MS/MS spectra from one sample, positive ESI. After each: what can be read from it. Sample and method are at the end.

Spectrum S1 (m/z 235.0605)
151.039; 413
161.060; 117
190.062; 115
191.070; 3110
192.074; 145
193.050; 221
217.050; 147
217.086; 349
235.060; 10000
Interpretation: Ion C12H11O5+, likely [M+H]+ of C12H10O5; structure open. (p = 1.00). RT = 3.3 min.
Chance of each structure for C12H10O5 [M+H]+: 0.24 COc1ccc2c(CC(=O)O)cc(=O)oc2c1 | 0.04 Cc1cc(O)cc2oc(CC(=O)O)cc(=O)c12 (in silico) | 0.03 2-(7-hydroxy-8-methyl-2-oxochromen-4-yl)acetic acid, Cc1c(O)ccc2c(CC(=O)O)cc(=O)oc12 | 0.69 none of these
Peak assignments: m/z 151.039 C8H7O3+ loss of C4H4O2 | m/z 191.070 C11H11O3+ loss of CO2 | m/z 193.050 C10H9O4+ loss of C2H2O | m/z 217.050 C12H9O4+ loss of H2O | m/z 235.060 precursor

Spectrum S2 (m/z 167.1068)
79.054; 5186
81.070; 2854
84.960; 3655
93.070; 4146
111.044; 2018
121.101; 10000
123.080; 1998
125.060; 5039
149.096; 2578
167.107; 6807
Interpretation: Ion formula C10H15O2+; adduct and structure open. (p = 1.00). RT = 3.3 min.
Peak assignments: m/z 79.054 C6H7+ loss of C4H8O2 | m/z 81.070 C6H9+ loss of C4H6O2 | m/z 93.070 C7H9+ loss of C3H6O2 | m/z 111.044 C6H7O2+ loss of C4H8 | m/z 121.101 C9H13+ loss of CH2O2 | m/z 123.080 C8H11O+ loss of C2H4O | m/z 125.060 C7H9O2+ loss of C3H6 | m/z 149.096 C10H13O+ loss of H2O | m/z 167.107 precursor

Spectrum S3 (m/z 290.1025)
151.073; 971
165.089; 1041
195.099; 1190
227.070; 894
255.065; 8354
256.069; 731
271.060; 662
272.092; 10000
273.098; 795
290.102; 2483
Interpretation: Ion formula C15H16NO5+; adduct and structure open. (p = 1.00). RT = 3.3 min.
Peak assignments: m/z 227.070 C14H11O3+ loss of CH5NO2 | m/z 255.065 C15H11O4+ loss of H2O + NH3 | m/z 272.092 C15H14NO4+ loss of H2O | m/z 290.102 precursor

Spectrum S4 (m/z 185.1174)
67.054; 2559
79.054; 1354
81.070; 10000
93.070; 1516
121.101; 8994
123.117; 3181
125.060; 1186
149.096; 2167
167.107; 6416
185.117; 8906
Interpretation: Ion C10H17O3+, likely [M+H]+ of C10H16O3; structure open. (p = 0.94). RT = 3.3 min.
Peak assignments: m/z 67.054 C5H7+ loss of C5H10O3 | m/z 79.054 C6H7+ loss of C4H10O3 | m/z 81.070 C6H9+ loss of C4H8O3 | m/z 93.070 C7H9+ loss of C3H8O3 | m/z 121.101 C9H13+ loss of CH2O2 + H2O | m/z 123.117 C9H15+ loss of CH2O3 | m/z 125.060 C7H9O2+ loss of C3H8O | m/z 149.096 C10H13O+ loss of 2 H2O | m/z 167.107 C10H15O2+ loss of H2O | m/z 185.117 precursor

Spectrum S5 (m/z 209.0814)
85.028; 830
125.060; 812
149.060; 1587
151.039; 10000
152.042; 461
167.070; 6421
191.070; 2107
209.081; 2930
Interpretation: Ion C11H13O4+, likely [M+H]+ of C11H12O4; structure open. (p = 0.95). RT = 3.4 min.
Chance of each structure for C11H12O4 [M+H]+: 0.08 Cc1cc(O)cc2c1C(=O)CC(C)(O)O2 (in silico) | 0.07 1-(2,4-dihydroxy-6-methylphenyl)butane-1,3-dione, CC(=O)CC(=O)c1c(C)cc(O)cc1O | 0.03 2,5-dihydroxy-2,8-dimethyl-3H-chromen-4-one, Cc1ccc(O)c2c1OC(C)(O)CC2=O | 0.03 2,5-dihydroxy-2,6-dimethyl-3H-chromen-4-one, Cc1ccc2c(c1O)C(=O)CC(C)(O)O2 | 0.79 none of these
Peak assignments: m/z 85.028 C4H5O2+ loss of C7H8O2 | m/z 125.060 C7H9O2+ loss of C4H4O2 | m/z 149.060 C9H9O2+ loss of C2H4O2 | m/z 151.039 C8H7O3+ loss of C3H6O | m/z 167.070 C9H11O3+ loss of C2H2O | m/z 191.070 C11H11O3+ loss of H2O | m/z 209.081 precursor

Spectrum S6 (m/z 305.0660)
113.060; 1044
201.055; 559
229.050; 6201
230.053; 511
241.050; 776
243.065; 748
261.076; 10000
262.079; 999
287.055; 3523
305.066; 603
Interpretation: Ion C15H13O7+, likely [M+H]+ of C15H12O7; structure open. (p = 0.97). RT = 3.4 min.
Peak assignments: m/z 201.055 C12H9O3+ loss of C3H4O4 | m/z 229.050 C13H9O4+ loss of C2H4O3 | m/z 241.050 C14H9O4+ loss of CH2O2 + H2O | m/z 243.065 C14H11O4+ loss of CH2O3 | m/z 261.076 C14H13O5+ loss of CO2 | m/z 287.055 C15H11O6+ loss of H2O | m/z 305.066 precursor

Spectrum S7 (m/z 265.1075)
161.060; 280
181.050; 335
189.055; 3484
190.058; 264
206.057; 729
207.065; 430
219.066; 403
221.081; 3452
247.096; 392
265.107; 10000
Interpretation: Ion formula C14H17O5+; adduct and structure open. (p = 1.00). RT = 3.4 min.
Peak assignments: m/z 161.060 C10H9O2+ loss of C4H8O3 | m/z 181.050 C9H9O4+ loss of C5H8O | m/z 189.055 C11H9O3+ loss of C3H8O2 | m/z 206.057 C11H10O4+• | m/z 207.065 C11H11O4+ loss of C3H6O | m/z 219.066 C12H11O4+ loss of C2H6O | m/z 221.081 C12H13O4+ loss of C2H4O | m/z 247.096 C14H15O4+ loss of H2O | m/z 265.107 precursor

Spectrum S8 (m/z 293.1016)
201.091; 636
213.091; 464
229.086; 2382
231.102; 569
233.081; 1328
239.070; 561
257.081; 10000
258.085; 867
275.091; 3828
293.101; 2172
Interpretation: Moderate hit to Altenuene, COc1cc(O)c2c(c1)C1=CC(O)C(O)CC1(C)OC2=O; C15H16O6 as [M+H]+. The formula is firmer than the structure. Belongs to Benzopyrans. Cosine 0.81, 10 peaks. RT = 3.4 min.
Peak assignments: m/z 213.091 C14H13O2+ loss of CH4O4 | m/z 229.086 C14H13O3+ loss of CH2O2 + H2O | m/z 231.102 C14H15O3+ loss of CH2O3 | m/z 239.070 C15H11O3+ loss of 3 H2O | m/z 257.081 C15H13O4+ loss of 2 H2O | m/z 275.091 C15H15O5+ loss of H2O | m/z 293.101 precursor

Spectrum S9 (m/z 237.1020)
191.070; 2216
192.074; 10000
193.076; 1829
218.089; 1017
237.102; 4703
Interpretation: Not annotated. RT = 3.4 min

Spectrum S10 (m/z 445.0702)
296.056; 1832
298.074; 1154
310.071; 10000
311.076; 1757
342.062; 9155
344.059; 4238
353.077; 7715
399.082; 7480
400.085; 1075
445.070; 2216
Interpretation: No annotation. RT = 3.4 min

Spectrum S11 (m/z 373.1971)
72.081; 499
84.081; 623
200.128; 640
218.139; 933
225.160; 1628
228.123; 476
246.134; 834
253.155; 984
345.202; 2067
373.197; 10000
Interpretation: Ion C17H29N2O7+, likely [M+H]+ of C17H28N2O7; structure open. (p = 0.84). RT = 3.4 min.
Peak assignments: m/z 72.081 C4H10N+ | m/z 84.081 C5H10N+ | m/z 200.128 C10H18NO3+ loss of C7H11NO4 | m/z 218.139 C10H20NO4+ loss of C7H9NO3 | m/z 225.160 C12H21N2O2+ loss of C5H8O5 | m/z 228.123 C11H18NO4+ loss of C6H11NO3 | m/z 246.134 C11H20NO5+ loss of C6H9NO2 | m/z 253.155 C13H21N2O3+ loss of C4H8O4 | m/z 345.202 C16H29N2O6+ loss of CO | m/z 373.197 precursor

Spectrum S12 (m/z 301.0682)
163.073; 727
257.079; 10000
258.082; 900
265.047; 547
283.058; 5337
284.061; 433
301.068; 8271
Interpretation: Ion C14H14NaO6+, likely [M+Na]+ of C14H14O6; structure open. (p = 0.97). RT = 3.5 min.
Chance of each structure for C14H14O6 [M+Na]+: 0.12 Alternarienonic acid, COc1cc(O)c(C(=O)O)c(C2=C(C)CC(O)C2=O)c1 | 0.03 COc1cc(O)c2c(c1)C(C(=O)O)=C(C)CC(O)C2=O | 0.85 none of these
Peak assignments: m/z 257.079 C13H14NaO4+ loss of CO2 | m/z 283.058 C14H12NaO5+ loss of H2O | m/z 301.068 precursor

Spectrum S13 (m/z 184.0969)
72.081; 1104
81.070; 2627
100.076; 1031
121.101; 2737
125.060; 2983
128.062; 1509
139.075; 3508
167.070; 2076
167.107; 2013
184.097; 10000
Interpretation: Ion C9H14NO3+, likely [M+H]+ of C9H13NO3; structure open. (p = 0.89). RT = 3.5 min.
Chance of each structure for C9H13NO3 [M+H]+: 0.19 3-Aipta, CC(=O)C1=C(O)C(C(C)C)NC1=O | 0.81 none of these
Peak assignments: m/z 72.081 C4H10N+ loss of C5H4O3 | m/z 81.070 C6H9+ loss of C3H5NO3 | m/z 100.076 C5H10NO+ loss of C4H4O2 | m/z 125.060 C7H9O2+ loss of C2H5NO | m/z 139.075 C8H11O2+ loss of CH3NO | m/z 167.070 C9H11O3+ loss of NH3 | m/z 184.097 precursor

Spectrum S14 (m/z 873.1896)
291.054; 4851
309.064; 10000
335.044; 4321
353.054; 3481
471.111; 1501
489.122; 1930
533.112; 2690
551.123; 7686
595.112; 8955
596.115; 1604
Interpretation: Unknown. RT = 3.5 min

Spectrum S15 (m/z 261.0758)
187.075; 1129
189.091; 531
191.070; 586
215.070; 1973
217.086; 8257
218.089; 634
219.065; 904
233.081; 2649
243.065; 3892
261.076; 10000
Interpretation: Ion formula C14H13O5+; adduct and structure open. (p = 1.00). RT = 3.5 min.
Peak assignments: m/z 187.075 C12H11O2+ loss of C2H2O3 | m/z 189.091 C12H13O2+ loss of C2O3 | m/z 191.070 C11H11O3+ loss of C3H2O2 | m/z 215.070 C13H11O3+ loss of CH2O2 | m/z 217.086 C13H13O3+ loss of CO2 | m/z 219.065 C12H11O4+ loss of C2H2O | m/z 233.081 C13H13O4+ loss of CO | m/z 243.065 C14H11O4+ loss of H2O | m/z 261.076 precursor

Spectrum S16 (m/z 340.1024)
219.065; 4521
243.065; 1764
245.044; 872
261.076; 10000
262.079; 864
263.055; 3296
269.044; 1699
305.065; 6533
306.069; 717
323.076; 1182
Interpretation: Ion formula C15H18NO8+; adduct and structure open. (p = 1.00). RT = 3.5 min.
Peak assignments: m/z 219.065 C12H11O4+ loss of C3H7NO4 | m/z 243.065 C14H11O4+ loss of CH7NO4 | m/z 245.044 C13H9O5+ loss of C2H9NO3 | m/z 261.076 C14H13O5+ loss of CH5NO3 | m/z 263.055 C13H11O6+ loss of C2H7NO2 | m/z 269.044 C15H9O5+ loss of H9NO3 | m/z 305.065 C15H13O7+ loss of H2O + NH3 | m/z 323.076 C15H15O8+ loss of NH3

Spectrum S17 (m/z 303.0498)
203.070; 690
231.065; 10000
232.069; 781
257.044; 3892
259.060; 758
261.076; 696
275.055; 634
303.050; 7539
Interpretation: Ion formula C15H11O7+; adduct and structure open. (p = 1.00). RT = 3.5 min.
Peak assignments: m/z 203.070 C12H11O3+ loss of C3O4 | m/z 231.065 C13H11O4+ loss of C2O3 | m/z 257.044 C14H9O5+ loss of CH2O2 | m/z 259.060 C14H11O5+ loss of CO2 | m/z 275.055 C14H11O6+ loss of CO | m/z 303.050 precursor

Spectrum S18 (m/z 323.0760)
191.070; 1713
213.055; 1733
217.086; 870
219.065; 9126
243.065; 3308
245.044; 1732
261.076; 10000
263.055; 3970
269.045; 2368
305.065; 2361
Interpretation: Ion formula C15H15O8+; adduct and structure open. (p = 1.00). RT = 3.5 min.
Peak assignments: m/z 191.070 C11H11O3+ loss of C4H4O5 | m/z 213.055 C13H9O3+ loss of C2H6O5 | m/z 217.086 C13H13O3+ loss of C2H2O5 | m/z 219.065 C12H11O4+ loss of C3H4O4 | m/z 243.065 C14H11O4+ loss of CH4O4 | m/z 245.044 C13H9O5+ loss of C2H6O3 | m/z 261.076 C14H13O5+ loss of CH2O3 | m/z 263.055 C13H11O6+ loss of C2H4O2 | m/z 269.045 C15H9O5+ loss of 3 H2O | m/z 305.065 C15H13O7+ loss of H2O

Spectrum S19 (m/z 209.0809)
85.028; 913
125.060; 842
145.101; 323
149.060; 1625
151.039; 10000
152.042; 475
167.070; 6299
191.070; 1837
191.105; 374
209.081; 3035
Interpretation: Ion formula C11H13O4+; adduct and structure open. (p = 1.00). RT = 3.6 min.
Peak assignments: m/z 85.028 C4H5O2+ loss of C7H8O2 | m/z 125.060 C7H9O2+ loss of C4H4O2 | m/z 149.060 C9H9O2+ loss of C2H4O2 | m/z 151.039 C8H7O3+ loss of C3H6O | m/z 167.070 C9H11O3+ loss of C2H2O | m/z 191.070 C11H11O3+ loss of H2O | m/z 209.081 precursor

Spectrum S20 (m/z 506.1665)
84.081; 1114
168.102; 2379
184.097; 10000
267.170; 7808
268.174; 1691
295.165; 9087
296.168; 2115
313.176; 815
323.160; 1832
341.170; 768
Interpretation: Unknown. RT = 3.6 min

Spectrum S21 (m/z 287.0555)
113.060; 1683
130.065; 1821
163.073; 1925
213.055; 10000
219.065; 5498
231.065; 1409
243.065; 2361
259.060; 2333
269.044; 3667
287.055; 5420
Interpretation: Ion formula C15H11O6+; adduct and structure open. (p = 1.00). RT = 3.6 min.
Peak assignments: m/z 213.055 C13H9O3+ loss of C2H2O3 | m/z 231.065 C13H11O4+ loss of C2O2 | m/z 243.065 C14H11O4+ loss of CO2 | m/z 259.060 C14H11O5+ loss of CO | m/z 269.044 C15H9O5+ loss of H2O | m/z 287.055 precursor

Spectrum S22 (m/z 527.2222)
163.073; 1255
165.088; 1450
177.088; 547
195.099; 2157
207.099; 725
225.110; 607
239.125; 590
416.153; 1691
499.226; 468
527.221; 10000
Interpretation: Not annotated. RT = 3.7 min

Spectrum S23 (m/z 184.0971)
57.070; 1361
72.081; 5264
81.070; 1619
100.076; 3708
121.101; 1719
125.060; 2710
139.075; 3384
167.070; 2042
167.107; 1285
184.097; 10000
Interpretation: Ion formula C9H14NO3+; adduct and structure open. (p = 1.00). RT = 3.7 min.
Peak assignments: m/z 57.070 C4H9+ loss of C5H5NO3 | m/z 72.081 C4H10N+ loss of C5H4O3 | m/z 81.070 C6H9+ loss of C3H5NO3 | m/z 100.076 C5H10NO+ loss of C4H4O2 | m/z 125.060 C7H9O2+ loss of C2H5NO | m/z 139.075 C8H11O2+ loss of CH3NO | m/z 167.070 C9H11O3+ loss of NH3 | m/z 184.097 precursor

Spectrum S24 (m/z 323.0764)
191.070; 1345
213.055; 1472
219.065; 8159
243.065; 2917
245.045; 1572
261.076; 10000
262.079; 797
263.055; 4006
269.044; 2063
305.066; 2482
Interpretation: Ion C15H15O8+, likely [M+H]+ of C15H14O8; structure open. (p = 0.99). RT = 3.7 min.
Chance of each structure for C15H14O8 [M+H]+: 0.32 COc1cc(O)c(C(=O)O)c(C2=CC(=O)OC2(C)CC(=O)O)c1 | 0.08 COc1cc(O)c2c(c1)C1(CC(=O)O)OC(=O)CC1(C)OC2=O | 0.06 COc1cc(O)c2c(c1)C(=CC(=O)O)C(C)(CC(=O)O)OC2=O | 0.54 none of these
Peak assignments: m/z 191.070 C11H11O3+ loss of C4H4O5 | m/z 213.055 C13H9O3+ loss of C2H6O5 | m/z 219.065 C12H11O4+ loss of C3H4O4 | m/z 243.065 C14H11O4+ loss of CH4O4 | m/z 245.045 C13H9O5+ loss of C2H6O3 | m/z 261.076 C14H13O5+ loss of CH2O3 | m/z 263.055 C13H11O6+ loss of C2H4O2 | m/z 269.044 C15H9O5+ loss of 3 H2O | m/z 305.066 C15H13O7+ loss of H2O

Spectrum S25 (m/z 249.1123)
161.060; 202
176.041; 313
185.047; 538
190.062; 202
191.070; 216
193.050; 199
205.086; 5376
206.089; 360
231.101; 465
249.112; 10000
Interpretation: Ion C14H17O4+, likely [M+H]+ of C14H16O4; structure open. (p = 0.94). RT = 3.7 min.
Peak assignments: m/z 191.070 C11H11O3+ loss of C3H6O | m/z 205.086 C12H13O3+ loss of C2H4O | m/z 231.101 C14H15O3+ loss of H2O | m/z 249.112 precursor

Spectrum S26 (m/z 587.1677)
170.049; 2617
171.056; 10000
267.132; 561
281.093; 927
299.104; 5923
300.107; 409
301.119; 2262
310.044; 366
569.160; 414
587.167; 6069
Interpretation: No confident match or formula. RT = 3.7 min

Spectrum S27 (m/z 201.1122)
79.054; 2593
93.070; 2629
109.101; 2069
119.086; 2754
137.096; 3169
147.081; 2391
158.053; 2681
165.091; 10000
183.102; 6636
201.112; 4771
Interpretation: Ion formula C10H17O4+; adduct and structure open. (p = 1.00). RT = 3.7 min.
Peak assignments: m/z 79.054 C6H7+ loss of C4H10O4 | m/z 93.070 C7H9+ loss of C3H8O4 | m/z 109.101 C8H13+ loss of C2H4O4 | m/z 119.086 C9H11+ loss of CH6O4 | m/z 137.096 C9H13O+ loss of CH2O2 + H2O | m/z 147.081 C10H11O+ loss of 3 H2O | m/z 165.091 C10H13O2+ loss of 2 H2O | m/z 183.102 C10H15O3+ loss of H2O | m/z 201.112 precursor

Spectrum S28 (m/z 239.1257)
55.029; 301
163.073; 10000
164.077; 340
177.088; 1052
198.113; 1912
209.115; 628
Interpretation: Unassigned. RT = 3.7 min

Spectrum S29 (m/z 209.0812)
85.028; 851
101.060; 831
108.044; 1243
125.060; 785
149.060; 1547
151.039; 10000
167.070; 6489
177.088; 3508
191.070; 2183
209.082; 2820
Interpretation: Ion C11H13O4+, likely [M+H]+ of C11H12O4; structure open. (p = 0.92). RT = 3.8 min.
Chance of each structure for C11H12O4 [M+H]+: 0.08 Cc1cc(O)cc2c1C(=O)CC(C)(O)O2 (in silico) | 0.07 1-(2,4-dihydroxy-6-methylphenyl)butane-1,3-dione, CC(=O)CC(=O)c1c(C)cc(O)cc1O | 0.03 2,5-dihydroxy-2,8-dimethyl-3H-chromen-4-one, Cc1ccc(O)c2c1OC(C)(O)CC2=O | 0.03 2,5-dihydroxy-2,6-dimethyl-3H-chromen-4-one, Cc1ccc2c(c1O)C(=O)CC(C)(O)O2 | 0.79 none of these
Peak assignments: m/z 85.028 C4H5O2+ loss of C7H8O2 | m/z 101.060 C5H9O2+ loss of C6H4O2 | m/z 125.060 C7H9O2+ loss of C4H4O2 | m/z 149.060 C9H9O2+ loss of C2H4O2 | m/z 151.039 C8H7O3+ loss of C3H6O | m/z 167.070 C9H11O3+ loss of C2H2O | m/z 191.070 C11H11O3+ loss of H2O | m/z 209.082 precursor

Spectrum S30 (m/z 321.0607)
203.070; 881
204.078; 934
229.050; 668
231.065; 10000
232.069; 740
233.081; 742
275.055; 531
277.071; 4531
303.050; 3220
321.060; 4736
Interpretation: Ion formula C15H13O8+; adduct and structure open. (p = 1.00). RT = 3.8 min.
Peak assignments: m/z 203.070 C12H11O3+ loss of C3H2O5 | m/z 229.050 C13H9O4+ loss of C2H4O4 | m/z 231.065 C13H11O4+ loss of C2H2O4 | m/z 233.081 C13H13O4+ loss of C2O4 | m/z 275.055 C14H11O6+ loss of CH2O2 | m/z 277.071 C14H13O6+ loss of CO2 | m/z 303.050 C15H11O7+ loss of H2O | m/z 321.060 precursor

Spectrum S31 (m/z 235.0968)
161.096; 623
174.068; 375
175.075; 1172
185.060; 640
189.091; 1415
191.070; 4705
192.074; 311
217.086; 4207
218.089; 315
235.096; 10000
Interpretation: Ion C13H15O4+, likely [M+H]+ of C13H14O4; structure open. (p = 0.82). RT = 3.8 min.
Peak assignments: m/z 161.096 C11H13O+ loss of C2H2O3 | m/z 175.075 C11H11O2+ loss of C2H4O2 | m/z 185.060 C12H9O2+ loss of CH6O2 | m/z 189.091 C12H13O2+ loss of CH2O2 | m/z 191.070 C11H11O3+ loss of C2H4O | m/z 217.086 C13H13O3+ loss of H2O | m/z 235.096 precursor

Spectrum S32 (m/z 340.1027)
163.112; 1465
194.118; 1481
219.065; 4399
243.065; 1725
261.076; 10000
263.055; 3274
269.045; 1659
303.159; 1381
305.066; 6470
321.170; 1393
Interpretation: Ion C15H18NO8+, likely [M+NH4]+ of C15H14O8; structure open. (p = 0.93). RT = 3.8 min.
Peak assignments: m/z 163.112 C11H15O+ loss of C4H3NO7 | m/z 194.118 C11H16NO2+ loss of C4H2O6 | m/z 219.065 C12H11O4+ loss of C3H7NO4 | m/z 243.065 C14H11O4+ loss of CH7NO4 | m/z 261.076 C14H13O5+ loss of CH5NO3 | m/z 263.055 C13H11O6+ loss of C2H7NO2 | m/z 269.045 C15H9O5+ loss of H9NO3 | m/z 305.066 C15H13O7+ loss of H2O + NH3

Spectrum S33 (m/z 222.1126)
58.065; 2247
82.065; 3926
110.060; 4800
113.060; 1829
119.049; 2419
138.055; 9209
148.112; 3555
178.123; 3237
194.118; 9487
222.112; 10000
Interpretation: Ion formula C12H16NO3+; adduct and structure open. (p = 0.99). RT = 3.8 min.
Peak assignments: m/z 58.065 C3H8N+ loss of C9H8O3 | m/z 82.065 C5H8N+ loss of C7H8O3 | m/z 110.060 C6H8NO+ loss of C6H8O2 | m/z 113.060 C6H9O2+ loss of C6H7NO | m/z 119.049 C8H7O+ loss of C4H9NO2 | m/z 138.055 C7H8NO2+ loss of C5H8O | m/z 148.112 C10H14N+ loss of C2H2O3 | m/z 178.123 C11H16NO+ loss of CO2 | m/z 194.118 C11H16NO2+ loss of CO | m/z 222.112 precursor

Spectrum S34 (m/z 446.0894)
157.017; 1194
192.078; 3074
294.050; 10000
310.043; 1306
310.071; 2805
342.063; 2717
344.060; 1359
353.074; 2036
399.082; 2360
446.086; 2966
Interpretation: Unassigned. RT = 3.8 min

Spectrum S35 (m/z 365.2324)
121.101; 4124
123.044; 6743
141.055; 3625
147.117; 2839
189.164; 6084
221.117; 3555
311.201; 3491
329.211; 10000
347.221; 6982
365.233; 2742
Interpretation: Ion formula C21H33O5+; adduct and structure open. (p = 1.00). RT = 3.8 min.
Peak assignments: m/z 121.101 C9H13+ | m/z 123.044 C7H7O2+ | m/z 141.055 C7H9O3+ | m/z 147.117 C11H15+ | m/z 189.164 C14H21+ loss of C7H12O5 | m/z 221.117 C13H17O3+ loss of C8H16O2 | m/z 311.201 C21H27O2+ loss of 3 H2O | m/z 329.211 C21H29O3+ loss of 2 H2O | m/z 347.221 C21H31O4+ loss of H2O | m/z 365.233 precursor

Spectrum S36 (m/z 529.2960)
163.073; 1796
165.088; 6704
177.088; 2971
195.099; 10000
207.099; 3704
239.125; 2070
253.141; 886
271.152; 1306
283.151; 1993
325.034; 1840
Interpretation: Unknown. RT = 3.8 min

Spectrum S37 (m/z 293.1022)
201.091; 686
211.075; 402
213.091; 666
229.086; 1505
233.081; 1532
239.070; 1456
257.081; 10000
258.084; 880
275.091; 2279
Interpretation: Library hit: Altenuene; C15H16O6; [M+H]+; COc1cc(O)c2c(c1)C1=CC(O)C(O)CC1(C)OC2=O. Class: Benzopyrans. RT = 3.8 min.
Peak assignments: m/z 201.091 C13H13O2+ loss of C2H4O4 | m/z 211.075 C14H11O2+ loss of CH6O4 | m/z 213.091 C14H13O2+ loss of CH4O4 | m/z 229.086 C14H13O3+ loss of CH2O2 + H2O | m/z 239.070 C15H11O3+ loss of 3 H2O | m/z 257.081 C15H13O4+ loss of 2 H2O | m/z 275.091 C15H15O5+ loss of H2O

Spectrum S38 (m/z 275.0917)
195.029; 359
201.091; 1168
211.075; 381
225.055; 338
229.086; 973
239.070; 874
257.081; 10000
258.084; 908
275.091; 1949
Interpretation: Ion formula C15H15O5+; adduct and structure open. Class: Benzopyrans. (p = 1.00). RT = 3.8 min.
Peak assignments: m/z 201.091 C13H13O2+ loss of C2H2O3 | m/z 229.086 C14H13O3+ loss of CH2O2 | m/z 239.070 C15H11O3+ loss of 2 H2O | m/z 257.081 C15H13O4+ loss of H2O | m/z 275.091 precursor

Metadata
Species: Alternaria
Mass spectrometer: Q Exactive
Preparation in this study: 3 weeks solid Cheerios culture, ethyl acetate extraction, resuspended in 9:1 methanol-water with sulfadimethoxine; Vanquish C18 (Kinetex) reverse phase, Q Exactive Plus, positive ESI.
Extract: ethyl acetate
Method: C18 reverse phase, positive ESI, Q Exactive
Time: 3 weeks
Material: fungal culture extract
Data set: Chemical and Genetic Fungal Diversity
